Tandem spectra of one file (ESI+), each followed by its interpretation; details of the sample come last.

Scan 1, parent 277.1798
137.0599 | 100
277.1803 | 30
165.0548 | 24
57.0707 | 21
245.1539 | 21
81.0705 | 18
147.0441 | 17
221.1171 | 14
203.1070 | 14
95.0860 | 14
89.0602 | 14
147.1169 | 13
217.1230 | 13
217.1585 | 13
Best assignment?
Assigned ions: 165.0548 C9H9O3+, 137.0599 C8H9O2+. Ion formula C17H25O3+; adduct and structure open. (p = 0.99). Elutes at 9.9 min.

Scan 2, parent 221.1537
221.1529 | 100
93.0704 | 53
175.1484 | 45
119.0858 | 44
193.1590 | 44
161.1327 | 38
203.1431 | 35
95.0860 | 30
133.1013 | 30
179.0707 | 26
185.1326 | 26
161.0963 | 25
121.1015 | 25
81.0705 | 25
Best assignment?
Fragment formulas: 175.1484 C13H19+, 119.0858 C9H11+, 93.0704 C7H9+. Ion formula C14H21O2+; adduct and structure open. (p = 1.00). Elutes at 9.8 min.

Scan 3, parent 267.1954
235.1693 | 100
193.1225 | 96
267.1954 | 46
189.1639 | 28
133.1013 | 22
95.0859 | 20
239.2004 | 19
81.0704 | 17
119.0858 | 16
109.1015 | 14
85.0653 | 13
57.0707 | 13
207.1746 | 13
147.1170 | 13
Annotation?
Fragment formulas: 239.2004 C15H27O2+, 235.1693 C15H23O2+, 193.1225 C12H17O2+, 189.1639 C14H21+, 133.1013 C10H13+, 95.0859 C7H11+. Ion formula C16H27O3+; adduct and structure open. (p = 1.00). Elutes at 10.0 min.

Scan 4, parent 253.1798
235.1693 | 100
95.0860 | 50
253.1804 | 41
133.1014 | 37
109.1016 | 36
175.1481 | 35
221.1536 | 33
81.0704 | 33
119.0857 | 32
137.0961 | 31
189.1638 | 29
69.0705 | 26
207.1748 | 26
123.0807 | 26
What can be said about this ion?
Fragments: 235.1693 C15H23O2+, 133.1014 C10H13+, 109.1016 C8H13+, 95.0860 C7H11+. Ion formula C15H25O3+; adduct and structure open. (p = 1.00). Elutes at 10.0 min.

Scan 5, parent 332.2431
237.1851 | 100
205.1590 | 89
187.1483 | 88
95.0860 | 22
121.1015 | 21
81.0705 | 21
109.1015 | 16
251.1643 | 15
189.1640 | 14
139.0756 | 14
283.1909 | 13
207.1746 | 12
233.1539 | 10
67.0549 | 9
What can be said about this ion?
Peaks explained: 237.1851 C15H25O2+, 205.1590 C14H21O+, 187.1483 C14H19+, 95.0860 C7H11+. Ion formula C17H34NO5+; adduct and structure open. (p = 1.00). Elutes at 9.9 min.

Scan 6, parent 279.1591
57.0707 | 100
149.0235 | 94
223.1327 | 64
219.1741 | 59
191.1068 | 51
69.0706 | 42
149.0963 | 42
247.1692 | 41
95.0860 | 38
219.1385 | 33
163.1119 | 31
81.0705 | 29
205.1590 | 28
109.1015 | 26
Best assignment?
Ion C16H23O4+, likely [M+H]+ of C16H22O4; structure open. (p = 1.00). Elutes at 10.0 min.
Possible structures for C16H22O4 [M+H]+ (probability): Diisobutyl phthalate, CC(C)COC(=O)c1ccccc1C(=O)OCC(C)C (0.16); Dibutyl phthalate, CCCCOC(=O)c1ccccc1C(=O)OCCCC (0.10); other (0.74)

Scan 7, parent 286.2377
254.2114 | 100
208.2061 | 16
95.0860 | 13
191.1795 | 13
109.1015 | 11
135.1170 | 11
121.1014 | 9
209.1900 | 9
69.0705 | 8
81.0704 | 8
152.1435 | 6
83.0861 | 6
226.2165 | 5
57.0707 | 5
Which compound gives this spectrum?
Fragment formulas: 254.2114 C15H28NO2+, 208.2061 C14H26N+, 95.0860 C7H11+. Ion C16H32NO3+, likely [M+H]+ of C16H31NO3; structure open. (p = 0.99). Elutes at 9.8 min.

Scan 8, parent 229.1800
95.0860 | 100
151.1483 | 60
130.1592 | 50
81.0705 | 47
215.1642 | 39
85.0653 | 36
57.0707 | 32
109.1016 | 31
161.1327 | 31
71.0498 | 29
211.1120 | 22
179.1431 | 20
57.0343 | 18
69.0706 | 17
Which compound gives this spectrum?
Assigned ions: 215.1642 C12H23O3+, 151.1483 C11H19+, 95.0860 C7H11+, 85.0653 C5H9O+, 81.0705 C6H9+, 57.0707 C4H9+. Ion C13H25O3+, likely [M+H]+ of C13H24O3; structure open. (p = 0.93). Elutes at 9.8 min.

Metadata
Source given for the study: environmental samples
Run details: extract: PPL solid-phase extraction; material: marine dissolved organic matter, PPL extract; method: laboratory 7
Project: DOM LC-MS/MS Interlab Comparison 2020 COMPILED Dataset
